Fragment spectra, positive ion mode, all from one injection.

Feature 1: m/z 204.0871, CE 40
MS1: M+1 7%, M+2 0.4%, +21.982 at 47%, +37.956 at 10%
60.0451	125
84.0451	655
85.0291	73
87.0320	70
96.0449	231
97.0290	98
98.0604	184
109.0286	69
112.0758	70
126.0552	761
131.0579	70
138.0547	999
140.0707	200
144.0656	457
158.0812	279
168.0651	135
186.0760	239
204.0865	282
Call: Ion formula C8H14NO5+; adduct and structure open. Eluted at 0.9 min.
Fragment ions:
  204.0865 precursor
  186.0760 C8H12NO4+
  158.0812 C7H12NO3+
  144.0656 C6H10NO3+
  140.0707 C7H10NO2+
  138.0547 C7H8NO2+
  126.0552 C6H8NO2+
  112.0758 C6H10NO+
  109.0286 C6H5O2+
  98.0604 C5H8NO+
  97.0290 C5H5O2+
  96.0449 C5H6NO+
  85.0291 C4H5O2+
  84.0451 C4H6NO+
  60.0451 C2H6NO+

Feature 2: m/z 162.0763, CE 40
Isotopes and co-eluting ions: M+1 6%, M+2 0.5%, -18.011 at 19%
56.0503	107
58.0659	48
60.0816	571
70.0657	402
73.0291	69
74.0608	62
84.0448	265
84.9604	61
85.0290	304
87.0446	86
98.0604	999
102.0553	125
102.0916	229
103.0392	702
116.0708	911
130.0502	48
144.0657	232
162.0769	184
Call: Ion formula C6H12NO4+; adduct and structure open. Eluted at 0.9 min.
Fragment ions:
  162.0769 precursor
  144.0657 C6H10NO3+
  130.0502 C5H8NO3+
  116.0708 C5H10NO2+
  103.0392 C4H7O3+
  102.0553 C4H8NO2+
  98.0604 C5H8NO+
  87.0446 C4H7O2+
  85.0290 C4H5O2+
  84.0448 C4H6NO+
  74.0608 C3H8NO+
  73.0291 C3H5O2+
  70.0657 C4H8N+
  60.0816 C3H10N+
  58.0659 C3H8N+
  56.0503 C3H6N+
Structure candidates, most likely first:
  3-amino-3-deoxy-glucopyranose, NC1C(O)C(O)OC(CO)C1O as [M+H-H2O]+: 0.07
  6-(aminomethyl)oxane-2,3,4,5-tetrol, NCC1OC(O)C(O)C(O)C1O as [M+H-H2O]+: 0.05
  8-oxa-6-azabicyclo[3.2.1]octane-2,3,4-triol, OC1C2CNC(O2)C(O)C1O as [M+H]+: 0.04
  4-deoxy-4-amino-beta-glucose, NC1C(CO)OC(O)C(O)C1O as [M+H-H2O]+: 0.04
  Glucosamine, NC1C(O)OC(CO)C(O)C1O as [M+H-H2O]+: 0.04
  something else: 0.76

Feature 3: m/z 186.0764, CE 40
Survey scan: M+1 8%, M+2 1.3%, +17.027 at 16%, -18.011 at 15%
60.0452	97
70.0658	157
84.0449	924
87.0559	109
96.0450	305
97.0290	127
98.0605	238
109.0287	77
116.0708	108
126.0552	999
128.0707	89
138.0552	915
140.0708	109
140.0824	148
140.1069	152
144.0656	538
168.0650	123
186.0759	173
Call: Ion formula C8H12NO4+; adduct and structure open. Eluted at 0.9 min.
Fragment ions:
  186.0759 precursor
  144.0656 C6H10NO3+
  140.0708 C7H10NO2+
  138.0552 C7H8NO2+
  128.0707 C6H10NO2+
  126.0552 C6H8NO2+
  116.0708 C5H10NO2+
  109.0287 C6H5O2+
  98.0605 C5H8NO+
  97.0290 C5H5O2+
  96.0450 C5H6NO+
  84.0449 C4H6NO+
  70.0658 C4H8N+
  60.0452 C2H6NO+

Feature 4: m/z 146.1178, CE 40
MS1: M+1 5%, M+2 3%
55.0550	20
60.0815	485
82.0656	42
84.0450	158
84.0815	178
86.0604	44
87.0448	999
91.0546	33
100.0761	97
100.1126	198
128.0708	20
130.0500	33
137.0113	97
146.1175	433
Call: Ion formula C7H16NO2+; adduct and structure open. Eluted at 0.9 min.
Fragment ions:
  146.1175 precursor
  100.1126 C6H14N+
  100.0761 C5H10NO+
  87.0448 C4H7O2+
  86.0604 C4H8NO+
  84.0815 C5H10N+
  84.0450 C4H6NO+
  82.0656 C5H8N+
  60.0815 C3H10N+

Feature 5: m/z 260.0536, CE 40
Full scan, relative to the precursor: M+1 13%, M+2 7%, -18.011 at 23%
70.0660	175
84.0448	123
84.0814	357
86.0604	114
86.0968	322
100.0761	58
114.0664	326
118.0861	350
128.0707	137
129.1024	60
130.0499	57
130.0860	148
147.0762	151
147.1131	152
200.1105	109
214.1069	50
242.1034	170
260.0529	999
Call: Ion C8H15KNO6+, likely [M+K]+ of C8H15NO6; structure open. This ion alone may not settle the call. Eluted at 0.9 min.
Fragment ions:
  260.0529 precursor
  130.0860 C6H12NO2+
  130.0499 C5H8NO3+
  128.0707 C6H10NO2+
  118.0861 C5H12NO2+
  100.0761 C5H10NO+
  86.0968 C5H12N+
  86.0604 C4H8NO+
  84.0814 C5H10N+
  84.0448 C4H6NO+
  70.0660 C4H8N+

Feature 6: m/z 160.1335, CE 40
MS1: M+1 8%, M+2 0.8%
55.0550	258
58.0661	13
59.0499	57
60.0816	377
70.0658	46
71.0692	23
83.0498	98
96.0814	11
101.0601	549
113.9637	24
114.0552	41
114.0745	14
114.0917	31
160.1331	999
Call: Ion formula C8H18NO2+; adduct and structure open. Eluted at 0.9 min.
Fragment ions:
  160.1331 precursor
  114.0917 C6H12NO+
  101.0601 C5H9O2+
  83.0498 C5H7O+
  70.0658 C4H8N+
  60.0816 C3H10N+
  59.0499 C3H7O+
  55.0550 C4H7+

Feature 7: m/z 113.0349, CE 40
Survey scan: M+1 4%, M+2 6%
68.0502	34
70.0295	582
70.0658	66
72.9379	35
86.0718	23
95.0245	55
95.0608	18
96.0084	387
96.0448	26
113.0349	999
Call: Uracil, C4H4N2O2, [M+H]+, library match (level 2). SMILES O=c1cc[nH]c(=O)[nH]1. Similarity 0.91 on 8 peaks. Eluted at 0.9 min.
Fragment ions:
  113.0349 precursor
  96.0084 C4H2NO2+
  95.0245 C4H3N2O+
  70.0295 C3H4NO+

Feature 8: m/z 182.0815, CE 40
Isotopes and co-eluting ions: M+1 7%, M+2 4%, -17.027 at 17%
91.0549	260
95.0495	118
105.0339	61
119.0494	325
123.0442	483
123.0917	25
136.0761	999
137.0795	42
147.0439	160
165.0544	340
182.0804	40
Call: Neutral formula C9H11NO3 ([M+H]+); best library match Tyrosine, SMILES NC(Cc1ccc(O)cc1)C(=O)O. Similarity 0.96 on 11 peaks. Eluted at 0.9 min.
Fragment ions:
  182.0804 precursor
  165.0544 C9H9O3+
  147.0439 C9H7O2+
  136.0761 C8H10NO+
  123.0442 C7H7O2+
  119.0494 C8H7O+
  95.0495 C6H7O+
  91.0549 C7H7+

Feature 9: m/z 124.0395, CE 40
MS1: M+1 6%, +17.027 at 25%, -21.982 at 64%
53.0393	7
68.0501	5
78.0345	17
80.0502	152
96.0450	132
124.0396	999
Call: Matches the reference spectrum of nicotinic acid. Formula C6H5NO2, ion [M+H]+, structure O=C(O)c1cccnc1. Ambiguous: Isonicotinic acid (O=C(O)c1ccncc1) fits too. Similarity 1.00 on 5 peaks. Eluted at 0.9 min.
Fragment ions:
  124.0396 precursor
  96.0450 C5H6NO+
  80.0502 C5H6N+
  78.0345 C5H4N+
  68.0501 C4H6N+
  53.0393 C4H5+

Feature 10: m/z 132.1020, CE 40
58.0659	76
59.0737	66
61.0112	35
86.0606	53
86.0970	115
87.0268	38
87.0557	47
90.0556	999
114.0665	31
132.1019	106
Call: Ion C6H14NO2+, likely [M+H]+ of C6H13NO2; structure open. Eluted at 0.9 min.
Fragment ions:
  132.1019 precursor
  90.0556 C3H8NO2+
  86.0970 C5H12N+
  86.0606 C4H8NO+
  58.0659 C3H8N+
Structure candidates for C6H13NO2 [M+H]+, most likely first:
  2-(propan-2-ylamino)propanoic acid, CC(C)NC(C)C(=O)O: 0.05
  Leucine, CC(C)CC(N)C(=O)O: 0.05
  something else: 0.90

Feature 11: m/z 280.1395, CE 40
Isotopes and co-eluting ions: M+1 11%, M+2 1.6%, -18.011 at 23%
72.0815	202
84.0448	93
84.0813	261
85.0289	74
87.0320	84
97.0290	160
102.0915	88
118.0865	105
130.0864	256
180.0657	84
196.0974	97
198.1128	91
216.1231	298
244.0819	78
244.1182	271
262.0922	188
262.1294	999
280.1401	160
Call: Ion C11H22NO7+, likely [M+H]+ of C11H21NO7; structure open. Eluted at 0.9 min.
Fragment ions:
  280.1401 precursor
  262.1294 C11H20NO6+
  244.1182 C11H18NO5+
  216.1231 C10H18NO4+
  198.1128 C10H16NO3+
  196.0974 C10H14NO3+
  180.0657 C9H10NO3+
  130.0864 C6H12NO2+
  118.0865 C5H12NO2+
  102.0915 C5H12NO+
  97.0290 C5H5O2+
  85.0289 C4H5O2+
  84.0813 C5H10N+
  84.0448 C4H6NO+
  72.0815 C4H10N+
Structure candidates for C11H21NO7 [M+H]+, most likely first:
  CC(C)C(NCC(=O)C(O)C(O)C(O)CO)C(=O)O: 0.14
  N-(1-Deoxy-1-fructosyl)valine, CC(C)C(NCC1(O)OC(CO)C(O)C1O)C(=O)O: 0.11
  N-(1-deoxy-fructopyranos-1-yl)-valine betaine, CC(C)C(NCC1(O)OCC(O)C(O)C1O)C(=O)O: 0.09
  something else: 0.66

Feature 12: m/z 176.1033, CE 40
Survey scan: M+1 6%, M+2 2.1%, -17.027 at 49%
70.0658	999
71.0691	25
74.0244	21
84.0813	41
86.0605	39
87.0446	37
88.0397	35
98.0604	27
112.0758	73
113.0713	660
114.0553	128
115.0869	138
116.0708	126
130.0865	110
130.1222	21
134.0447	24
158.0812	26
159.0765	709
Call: [M+H]+ of Citrulline (C6H13N3O3); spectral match. NC(=O)NCCCC(N)C(=O)O. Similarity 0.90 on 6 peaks. Eluted at 0.9 min.
Fragment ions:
  159.0765 C6H11N2O3+
  116.0708 C5H10NO2+ (*CCCC(N)C(=O)O)
  115.0869 C5H11N2O+
  114.0553 C5H8NO2+
  113.0713 C5H9N2O+
  70.0658 C4H8N+

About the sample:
Species: Mus musculus
Instrument: ABI Sciex 5600 TripleTOF
Sample: treatment: ovariectomy plus saline injection; material: Feces; chromatography: Reversed phase; ACQUITY UPLC BEH C18 (100 x 2.1mm,1.7um); sample source: feces
Title: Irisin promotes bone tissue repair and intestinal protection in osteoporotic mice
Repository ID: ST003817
